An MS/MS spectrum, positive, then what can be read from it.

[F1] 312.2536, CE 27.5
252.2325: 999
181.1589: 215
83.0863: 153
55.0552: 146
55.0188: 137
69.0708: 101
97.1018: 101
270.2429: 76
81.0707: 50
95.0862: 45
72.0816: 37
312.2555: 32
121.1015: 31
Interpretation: Ion formula C18H34NO3+; adduct and structure open. (p = 0.98).
Peak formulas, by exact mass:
- 55.0188 = C3H3O+
- 55.0552 = C4H7+
- 69.0708 = C5H9+
- 81.0707 = C6H9+
- 83.0863 = C6H11+
- 95.0862 = C7H11+
- 97.1018 = C7H13+
- 181.1589 = C12H21O+
- 252.2325 = C16H30NO+ (C2H4O2 lost)
- 270.2429 = C16H32NO2+ (C2H2O lost)
- 312.2555 = precursor

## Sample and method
Source given for the study: Zanthoxylum armatum
Instrument: Q Exactive
Title: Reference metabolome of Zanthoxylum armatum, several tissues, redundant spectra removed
